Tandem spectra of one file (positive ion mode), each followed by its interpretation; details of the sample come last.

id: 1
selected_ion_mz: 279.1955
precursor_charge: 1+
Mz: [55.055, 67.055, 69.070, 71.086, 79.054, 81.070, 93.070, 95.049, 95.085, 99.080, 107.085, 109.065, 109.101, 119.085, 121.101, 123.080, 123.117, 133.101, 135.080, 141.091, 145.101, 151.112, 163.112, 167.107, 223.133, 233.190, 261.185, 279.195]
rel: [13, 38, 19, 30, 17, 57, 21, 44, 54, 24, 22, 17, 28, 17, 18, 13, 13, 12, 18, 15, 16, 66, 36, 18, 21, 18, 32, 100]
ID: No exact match. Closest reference: FA 18:3;O2 ([M+H-H2O]+ 293.2111), shifted by -14.0157 (-CH2). Ion formula C17H27O3+. The scaffold is a hypothesis. It comes off at 5.1 min.
Peak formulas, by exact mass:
- 279.195 = C17H27O3+ precursor
- 261.185 = C17H25O2+ loss of H2O
- 223.133 = C13H19O3+ loss of C4H8
- 163.112 = C11H15O+
- 151.112 = C10H15O+
- 145.101 = C11H13+
- 135.080 = C9H11O+
- 133.101 = C10H13+
- 123.080 = C8H11O+
- 121.101 = C9H13+
- 119.085 = C9H11+
- 109.101 = C8H13+
- 109.065 = C7H9O+
- 107.085 = C8H11+
- 99.080 = C6H11O+
- 95.085 = C7H11+
- 95.049 = C6H7O+
- 93.070 = C7H9+
- 81.070 = C6H9+
- 79.054 = C6H7+
- 71.086 = C5H11+
- 69.070 = C5H9+
- 67.055 = C5H7+
- 55.055 = C4H7+

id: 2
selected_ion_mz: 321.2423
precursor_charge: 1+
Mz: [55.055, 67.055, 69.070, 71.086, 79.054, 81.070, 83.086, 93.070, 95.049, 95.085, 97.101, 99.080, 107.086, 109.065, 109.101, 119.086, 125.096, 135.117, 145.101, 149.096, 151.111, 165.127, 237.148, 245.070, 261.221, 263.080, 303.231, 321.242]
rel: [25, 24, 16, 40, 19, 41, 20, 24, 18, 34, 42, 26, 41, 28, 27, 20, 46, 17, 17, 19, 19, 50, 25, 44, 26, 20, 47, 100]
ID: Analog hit: FA 18:3;O2 | [M+H-H2O]+ | delta +28.0313 | +C2H4. That gives C20H33O3+. The link is tentative. It comes off at 5.6 min.
Peak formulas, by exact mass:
- 321.242 = C20H33O3+ precursor
- 303.231 = C20H31O2+ loss of H2O
- 165.127 = C11H17O+
- 151.111 = C10H15O+
- 149.096 = C10H13O+
- 145.101 = C11H13+
- 135.117 = C10H15+
- 125.096 = C8H13O+
- 119.086 = C9H11+
- 109.101 = C8H13+
- 109.065 = C7H9O+
- 107.086 = C8H11+
- 99.080 = C6H11O+
- 97.101 = C7H13+
- 95.085 = C7H11+
- 95.049 = C6H7O+
- 93.070 = C7H9+
- 83.086 = C6H11+
- 81.070 = C6H9+
- 79.054 = C6H7+
- 69.070 = C5H9+
- 67.055 = C5H7+
- 55.055 = C4H7+

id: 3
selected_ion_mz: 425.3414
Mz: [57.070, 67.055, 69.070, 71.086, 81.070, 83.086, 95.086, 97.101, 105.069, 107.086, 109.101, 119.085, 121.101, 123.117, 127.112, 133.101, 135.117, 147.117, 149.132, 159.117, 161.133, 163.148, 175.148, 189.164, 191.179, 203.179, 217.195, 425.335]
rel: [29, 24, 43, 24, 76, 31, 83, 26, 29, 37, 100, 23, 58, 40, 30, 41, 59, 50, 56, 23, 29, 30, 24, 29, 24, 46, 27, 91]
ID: Not annotated. It comes off at 8.6 min.

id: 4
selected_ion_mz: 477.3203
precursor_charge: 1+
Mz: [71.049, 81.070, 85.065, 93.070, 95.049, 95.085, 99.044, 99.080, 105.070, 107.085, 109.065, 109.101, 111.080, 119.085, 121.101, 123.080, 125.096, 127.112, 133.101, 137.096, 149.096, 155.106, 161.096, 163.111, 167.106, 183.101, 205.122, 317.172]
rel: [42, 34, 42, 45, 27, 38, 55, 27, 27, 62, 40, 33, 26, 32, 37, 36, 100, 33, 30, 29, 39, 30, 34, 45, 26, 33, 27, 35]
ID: Composition C28H45O6+; not identified further. It comes off at 5.0 min.
Peak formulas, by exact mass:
- 205.122 = C13H17O2+
- 183.101 = C10H15O3+
- 167.106 = C10H15O2+
- 163.111 = C11H15O+
- 161.096 = C11H13O+
- 155.106 = C9H15O2+
- 149.096 = C10H13O+
- 137.096 = C9H13O+
- 133.101 = C10H13+
- 127.112 = C8H15O+
- 125.096 = C8H13O+
- 123.080 = C8H11O+
- 121.101 = C9H13+
- 119.085 = C9H11+
- 111.080 = C7H11O+
- 109.101 = C8H13+
- 109.065 = C7H9O+
- 107.085 = C8H11+
- 105.070 = C8H9+
- 99.080 = C6H11O+
- 99.044 = C5H7O2+
- 95.085 = C7H11+
- 95.049 = C6H7O+
- 93.070 = C7H9+
- 85.065 = C5H9O+
- 81.070 = C6H9+
- 71.049 = C4H7O+

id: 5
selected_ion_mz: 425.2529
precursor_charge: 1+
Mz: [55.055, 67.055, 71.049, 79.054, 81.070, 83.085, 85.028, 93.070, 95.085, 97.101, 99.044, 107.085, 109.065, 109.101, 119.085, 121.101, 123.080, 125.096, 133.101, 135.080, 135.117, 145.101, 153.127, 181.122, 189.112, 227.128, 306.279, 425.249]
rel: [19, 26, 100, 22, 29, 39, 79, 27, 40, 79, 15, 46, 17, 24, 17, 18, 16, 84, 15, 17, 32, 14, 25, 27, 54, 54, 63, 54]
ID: No annotation. It comes off at 5.2 min.

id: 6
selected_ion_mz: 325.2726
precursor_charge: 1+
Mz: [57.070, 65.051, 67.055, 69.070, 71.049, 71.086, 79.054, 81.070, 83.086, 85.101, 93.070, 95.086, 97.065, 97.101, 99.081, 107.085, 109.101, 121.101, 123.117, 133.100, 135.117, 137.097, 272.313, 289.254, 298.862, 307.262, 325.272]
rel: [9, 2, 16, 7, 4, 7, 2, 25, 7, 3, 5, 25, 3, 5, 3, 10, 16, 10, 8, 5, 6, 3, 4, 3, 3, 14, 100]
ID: No annotation. It comes off at 7.5 min.

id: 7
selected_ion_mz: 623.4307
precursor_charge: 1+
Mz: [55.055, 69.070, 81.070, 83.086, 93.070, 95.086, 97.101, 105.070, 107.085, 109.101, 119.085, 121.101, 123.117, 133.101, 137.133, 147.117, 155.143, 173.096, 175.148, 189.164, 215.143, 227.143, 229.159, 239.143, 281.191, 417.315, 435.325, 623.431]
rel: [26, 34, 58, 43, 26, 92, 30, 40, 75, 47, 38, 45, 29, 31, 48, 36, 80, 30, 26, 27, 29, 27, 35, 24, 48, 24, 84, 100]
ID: Composition C39H59O6+; not identified further. It comes off at 7.3 min.
Peak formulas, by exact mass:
- 623.431 = C39H59O6+ precursor
- 435.325 = C30H43O2+
- 417.315 = C30H41O+
- 281.191 = C20H25O+
- 239.143 = C17H19O+
- 229.159 = C16H21O+
- 227.143 = C16H19O+
- 215.143 = C15H19O+
- 189.164 = C14H21+
- 175.148 = C13H19+
- 173.096 = C12H13O+
- 155.143 = C10H19O+
- 147.117 = C11H15+
- 137.133 = C10H17+
- 133.101 = C10H13+
- 123.117 = C9H15+
- 121.101 = C9H13+
- 119.085 = C9H11+
- 109.101 = C8H13+
- 107.085 = C8H11+
- 105.070 = C8H9+
- 97.101 = C7H13+
- 95.086 = C7H11+
- 93.070 = C7H9+
- 83.086 = C6H11+
- 81.070 = C6H9+
- 69.070 = C5H9+
- 55.055 = C4H7+

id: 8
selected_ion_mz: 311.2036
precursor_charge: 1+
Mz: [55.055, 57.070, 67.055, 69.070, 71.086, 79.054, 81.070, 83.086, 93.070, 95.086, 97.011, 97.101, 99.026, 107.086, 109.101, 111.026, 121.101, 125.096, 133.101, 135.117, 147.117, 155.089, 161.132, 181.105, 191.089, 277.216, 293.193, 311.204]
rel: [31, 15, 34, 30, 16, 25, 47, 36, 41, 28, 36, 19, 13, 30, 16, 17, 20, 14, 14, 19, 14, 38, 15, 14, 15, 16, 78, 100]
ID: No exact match. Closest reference: FA 18:3;O ([M+H]+ 295.2268), shifted by +15.9772 (+S -O). So [M+H]+ of C18H30O2S. The scaffold is a hypothesis. It comes off at 6.2 min.
Peak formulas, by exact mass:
- 311.204 = C18H31O2S+ precursor
- 293.193 = C18H29OS+ loss of H2O
- 277.216 = C18H29O2+ loss of H2S
- 181.105 = C11H17S+
- 161.132 = C12H17+
- 147.117 = C11H15+
- 135.117 = C10H15+
- 133.101 = C10H13+
- 125.096 = C8H13O+
- 121.101 = C9H13+
- 111.026 = C6H7S+
- 109.101 = C8H13+
- 107.086 = C8H11+
- 99.026 = C5H7S+
- 97.101 = C7H13+
- 97.011 = C5H5S+
- 95.086 = C7H11+
- 93.070 = C7H9+
- 83.086 = C6H11+
- 81.070 = C6H9+
- 79.054 = C6H7+
- 71.086 = C5H11+
- 69.070 = C5H9+
- 67.055 = C5H7+
- 57.070 = C4H9+
- 55.055 = C4H7+

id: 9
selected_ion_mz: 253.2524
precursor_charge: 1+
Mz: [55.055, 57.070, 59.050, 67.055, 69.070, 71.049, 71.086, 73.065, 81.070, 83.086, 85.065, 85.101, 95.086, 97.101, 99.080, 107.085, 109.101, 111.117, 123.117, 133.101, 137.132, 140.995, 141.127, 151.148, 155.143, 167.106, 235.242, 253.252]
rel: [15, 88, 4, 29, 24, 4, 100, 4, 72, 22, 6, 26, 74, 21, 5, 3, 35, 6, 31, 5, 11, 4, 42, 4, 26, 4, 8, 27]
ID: Level 3: related to the [M+H-H2O]+ ion of stearic acid, CCCCCCCCCCCCCCCCCC(=O)O, with -CH2 (-14.0157 Da). That gives C17H33O+. The link is tentative. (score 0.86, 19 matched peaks). It comes off at 6.0 min.
Peak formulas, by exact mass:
- 253.252 = C17H33O+ precursor
- 235.242 = C17H31+ loss of H2O
- 151.148 = C11H19+
- 137.132 = C10H17+
- 123.117 = C9H15+
- 111.117 = C8H15+
- 109.101 = C8H13+
- 99.080 = C6H11O+
- 97.101 = C7H13+
- 95.086 = C7H11+
- 85.101 = C6H13+
- 85.065 = C5H9O+
- 83.086 = C6H11+
- 81.070 = C6H9+
- 71.086 = C5H11+
- 71.049 = C4H7O+
- 69.070 = C5H9+
- 67.055 = C5H7+
- 57.070 = C4H9+
- 55.055 = C4H7+

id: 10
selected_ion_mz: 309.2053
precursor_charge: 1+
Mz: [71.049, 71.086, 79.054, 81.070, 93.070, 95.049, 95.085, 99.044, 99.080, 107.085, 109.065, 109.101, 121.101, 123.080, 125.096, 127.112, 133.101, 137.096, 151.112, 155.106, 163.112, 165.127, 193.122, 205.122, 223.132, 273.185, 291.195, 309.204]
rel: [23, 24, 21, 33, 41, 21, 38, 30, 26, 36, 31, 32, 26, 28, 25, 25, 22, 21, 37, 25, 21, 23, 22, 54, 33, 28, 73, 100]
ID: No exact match. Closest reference: FA 18:3;O2 ([M+H-H2O]+ 293.2111), shifted by +15.9949 (+O). Ion formula C18H29O4+. The link is tentative. It comes off at 5.0 min.
Peak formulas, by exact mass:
- 309.204 = C18H29O4+ precursor
- 291.195 = C18H27O3+ loss of H2O
- 223.132 = C13H19O3+ loss of C5H10O
- 205.122 = C13H17O2+
- 193.122 = C12H17O2+
- 165.127 = C11H17O+
- 163.112 = C11H15O+
- 151.112 = C10H15O+
- 137.096 = C9H13O+
- 133.101 = C10H13+
- 125.096 = C8H13O+
- 123.080 = C8H11O+
- 121.101 = C9H13+
- 109.101 = C8H13+
- 109.065 = C7H9O+
- 107.085 = C8H11+
- 99.080 = C6H11O+
- 99.044 = C5H7O2+
- 95.085 = C7H11+
- 95.049 = C6H7O+
- 93.070 = C7H9+
- 81.070 = C6H9+
- 79.054 = C6H7+
- 71.086 = C5H11+
- 71.049 = C4H7O+

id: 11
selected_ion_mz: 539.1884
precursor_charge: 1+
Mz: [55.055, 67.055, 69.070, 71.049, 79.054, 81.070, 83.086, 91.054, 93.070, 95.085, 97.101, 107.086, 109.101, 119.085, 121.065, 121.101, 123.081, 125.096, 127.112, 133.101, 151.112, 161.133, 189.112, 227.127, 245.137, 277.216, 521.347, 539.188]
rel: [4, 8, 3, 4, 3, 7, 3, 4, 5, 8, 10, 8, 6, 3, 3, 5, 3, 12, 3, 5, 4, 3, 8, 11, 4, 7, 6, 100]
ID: Ion C27H32NaO10+, likely [M+Na]+ of C27H32O10; structure open. Class: Benzene and substituted derivatives. Another ion of the same compound would help confirm this. It comes off at 6.3 min.
Peak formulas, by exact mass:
- 539.188 = C27H32NaO10+ precursor
- 227.127 = C12H19O4+
- 189.112 = C9H17O4+
- 161.133 = C12H17+
- 151.112 = C10H15O+
- 133.101 = C10H13+
- 127.112 = C8H15O+
- 125.096 = C8H13O+
- 123.081 = C8H11O+
- 121.101 = C9H13+
- 121.065 = C8H9O+
- 119.085 = C9H11+
- 109.101 = C8H13+
- 107.086 = C8H11+
- 97.101 = C7H13+
- 95.085 = C7H11+
- 93.070 = C7H9+
- 91.054 = C7H7+
- 83.086 = C6H11+
- 81.070 = C6H9+
- 79.054 = C6H7+
- 71.049 = C4H7O+
- 69.070 = C5H9+
- 67.055 = C5H7+
- 55.055 = C4H7+

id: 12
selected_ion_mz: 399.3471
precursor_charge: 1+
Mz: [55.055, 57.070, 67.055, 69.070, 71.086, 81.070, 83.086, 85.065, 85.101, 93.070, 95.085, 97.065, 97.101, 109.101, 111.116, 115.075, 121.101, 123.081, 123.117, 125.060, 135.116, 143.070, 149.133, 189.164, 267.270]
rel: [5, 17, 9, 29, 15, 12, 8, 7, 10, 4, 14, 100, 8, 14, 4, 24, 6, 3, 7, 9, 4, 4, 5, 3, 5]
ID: Ion C24H47O4+, likely [M+H]+ of C24H46O4; structure open. It comes off at 8.5 min.
Peak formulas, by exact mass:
- 149.133 = C11H17+
- 125.060 = C7H9O2+
- 123.117 = C9H15+
- 121.101 = C9H13+
- 115.075 = C6H11O2+
- 109.101 = C8H13+
- 97.101 = C7H13+
- 97.065 = C6H9O+
- 95.085 = C7H11+
- 93.070 = C7H9+
- 85.101 = C6H13+
- 85.065 = C5H9O+
- 83.086 = C6H11+
- 81.070 = C6H9+
- 71.086 = C5H11+
- 69.070 = C5H9+
- 67.055 = C5H7+
- 57.070 = C4H9+
- 55.055 = C4H7+

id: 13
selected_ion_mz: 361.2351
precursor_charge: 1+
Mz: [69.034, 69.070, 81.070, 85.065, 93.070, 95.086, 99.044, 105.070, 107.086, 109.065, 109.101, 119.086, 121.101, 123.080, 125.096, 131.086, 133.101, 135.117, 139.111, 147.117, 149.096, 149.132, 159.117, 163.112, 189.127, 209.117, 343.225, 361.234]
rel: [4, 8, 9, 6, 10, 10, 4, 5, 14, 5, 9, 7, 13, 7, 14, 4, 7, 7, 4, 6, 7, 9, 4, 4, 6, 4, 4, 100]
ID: Composition C20H34NaO4+; not identified further. Another ion of the same compound would help confirm this. It comes off at 6.0 min.
Peak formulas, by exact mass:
- 361.234 = C20H34NaO4+ precursor
- 209.117 = C12H17O3+
- 189.127 = C13H17O+
- 163.112 = C11H15O+
- 159.117 = C12H15+
- 149.132 = C11H17+
- 149.096 = C10H13O+
- 147.117 = C11H15+
- 139.111 = C9H15O+
- 135.117 = C10H15+
- 133.101 = C10H13+
- 131.086 = C10H11+
- 125.096 = C8H13O+
- 123.080 = C8H11O+
- 121.101 = C9H13+
- 119.086 = C9H11+
- 109.101 = C8H13+
- 109.065 = C7H9O+
- 107.086 = C8H11+
- 105.070 = C8H9+
- 99.044 = C5H7O2+
- 95.086 = C7H11+
- 93.070 = C7H9+
- 85.065 = C5H9O+
- 81.070 = C6H9+
- 69.070 = C5H9+
- 69.034 = C4H5O+

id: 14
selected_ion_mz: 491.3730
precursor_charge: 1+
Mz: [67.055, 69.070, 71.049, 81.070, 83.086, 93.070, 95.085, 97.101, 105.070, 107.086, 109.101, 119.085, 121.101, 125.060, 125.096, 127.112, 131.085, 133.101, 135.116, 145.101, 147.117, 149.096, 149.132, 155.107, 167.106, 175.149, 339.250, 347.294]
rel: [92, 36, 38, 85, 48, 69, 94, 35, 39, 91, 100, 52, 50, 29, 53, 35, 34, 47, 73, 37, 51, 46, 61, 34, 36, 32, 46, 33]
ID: Composition C30H51O5+; not identified further. It comes off at 7.7 min.
Peak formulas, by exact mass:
- 347.294 = C23H39O2+
- 175.149 = C13H19+
- 167.106 = C10H15O2+
- 155.107 = C9H15O2+
- 149.132 = C11H17+
- 149.096 = C10H13O+
- 147.117 = C11H15+
- 145.101 = C11H13+
- 135.116 = C10H15+
- 133.101 = C10H13+
- 131.085 = C10H11+
- 127.112 = C8H15O+
- 125.096 = C8H13O+
- 125.060 = C7H9O2+
- 121.101 = C9H13+
- 119.085 = C9H11+
- 109.101 = C8H13+
- 107.086 = C8H11+
- 105.070 = C8H9+
- 97.101 = C7H13+
- 95.085 = C7H11+
- 93.070 = C7H9+
- 83.086 = C6H11+
- 81.070 = C6H9+
- 71.049 = C4H7O+
- 69.070 = C5H9+
- 67.055 = C5H7+

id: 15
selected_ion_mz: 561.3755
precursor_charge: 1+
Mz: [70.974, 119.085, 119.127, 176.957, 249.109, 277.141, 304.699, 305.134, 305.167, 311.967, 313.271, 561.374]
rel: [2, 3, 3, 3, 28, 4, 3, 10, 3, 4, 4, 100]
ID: Ion C31H54NaO7+, likely [M+Na]+ of C31H54O7; structure open. Class: Glycerolipids. Another ion of the same compound would help confirm this. It comes off at 8.8 min.
Peak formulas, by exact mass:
- 561.374 = C31H54NaO7+ precursor
- 277.141 = C14H22NaO4+
- 249.109 = C12H18NaO4+
- 119.085 = C9H11+
- 70.974 = NaO3+

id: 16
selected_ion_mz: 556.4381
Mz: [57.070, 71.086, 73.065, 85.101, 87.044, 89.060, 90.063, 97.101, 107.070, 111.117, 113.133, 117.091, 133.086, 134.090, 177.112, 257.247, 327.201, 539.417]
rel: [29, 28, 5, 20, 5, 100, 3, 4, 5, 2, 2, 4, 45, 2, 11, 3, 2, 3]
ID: Unknown. It comes off at 7.1 min.

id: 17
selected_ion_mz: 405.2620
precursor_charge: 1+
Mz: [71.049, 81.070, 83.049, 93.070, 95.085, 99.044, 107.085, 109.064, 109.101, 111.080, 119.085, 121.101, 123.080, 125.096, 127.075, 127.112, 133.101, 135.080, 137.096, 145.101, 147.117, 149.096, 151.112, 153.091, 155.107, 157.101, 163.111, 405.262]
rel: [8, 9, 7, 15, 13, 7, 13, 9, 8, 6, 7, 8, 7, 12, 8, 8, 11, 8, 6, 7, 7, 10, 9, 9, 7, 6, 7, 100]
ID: Composition C24H37O5+; not identified further. Another ion of the same compound would help confirm this. It comes off at 5.0 min.
Peak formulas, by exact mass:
- 405.262 = C24H37O5+ precursor
- 163.111 = C11H15O+
- 157.101 = C12H13+
- 155.107 = C9H15O2+
- 153.091 = C9H13O2+
- 151.112 = C10H15O+
- 149.096 = C10H13O+
- 147.117 = C11H15+
- 145.101 = C11H13+
- 137.096 = C9H13O+
- 135.080 = C9H11O+
- 133.101 = C10H13+
- 127.112 = C8H15O+
- 127.075 = C7H11O2+
- 125.096 = C8H13O+
- 123.080 = C8H11O+
- 121.101 = C9H13+
- 119.085 = C9H11+
- 111.080 = C7H11O+
- 109.101 = C8H13+
- 109.064 = C7H9O+
- 107.085 = C8H11+
- 99.044 = C5H7O2+
- 95.085 = C7H11+
- 93.070 = C7H9+
- 83.049 = C5H7O+
- 81.070 = C6H9+
- 71.049 = C4H7O+

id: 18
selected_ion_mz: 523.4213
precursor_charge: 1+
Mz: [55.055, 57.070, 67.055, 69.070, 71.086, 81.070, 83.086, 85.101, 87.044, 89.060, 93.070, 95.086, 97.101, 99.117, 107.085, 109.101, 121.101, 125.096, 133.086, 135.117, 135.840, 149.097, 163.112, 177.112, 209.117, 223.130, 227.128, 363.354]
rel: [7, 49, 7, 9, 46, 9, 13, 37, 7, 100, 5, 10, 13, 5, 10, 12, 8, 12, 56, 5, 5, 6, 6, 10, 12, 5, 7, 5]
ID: Ion C28H59O8+, likely [M+H]+ of C28H58O8; structure open. It comes off at 7.5 min.
Chance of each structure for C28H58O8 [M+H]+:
- CCCCCCCCCCCCCCOCCOCCOCCOCCOCCOCCOCCO 48%
- CCCCCCCCCCCC(C)COCCOCCOCCOCCOCCOCCOCCO (in silico) 3%
- not listed 49%
Peak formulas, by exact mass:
- 227.128 = C12H19O4+
- 209.117 = C12H17O3+
- 163.112 = C11H15O+
- 149.097 = C10H13O+
- 135.117 = C10H15+
- 125.096 = C8H13O+
- 121.101 = C9H13+
- 109.101 = C8H13+
- 107.085 = C8H11+
- 99.117 = C7H15+
- 97.101 = C7H13+
- 95.086 = C7H11+
- 93.070 = C7H9+
- 87.044 = C4H7O2+
- 85.101 = C6H13+
- 83.086 = C6H11+
- 81.070 = C6H9+
- 71.086 = C5H11+
- 69.070 = C5H9+
- 67.055 = C5H7+
- 57.070 = C4H9+
- 55.055 = C4H7+

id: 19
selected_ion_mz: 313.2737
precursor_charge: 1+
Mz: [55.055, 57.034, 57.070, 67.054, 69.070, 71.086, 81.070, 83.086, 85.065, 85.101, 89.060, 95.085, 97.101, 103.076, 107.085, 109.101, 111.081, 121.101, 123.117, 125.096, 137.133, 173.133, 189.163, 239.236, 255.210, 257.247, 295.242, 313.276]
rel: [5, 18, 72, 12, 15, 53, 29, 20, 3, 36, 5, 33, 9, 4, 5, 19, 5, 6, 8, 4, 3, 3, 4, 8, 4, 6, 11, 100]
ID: No annotation. It comes off at 7.7 min.

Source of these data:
Source given for the study: environmental samples
Acquired on: Q Exactive
Method: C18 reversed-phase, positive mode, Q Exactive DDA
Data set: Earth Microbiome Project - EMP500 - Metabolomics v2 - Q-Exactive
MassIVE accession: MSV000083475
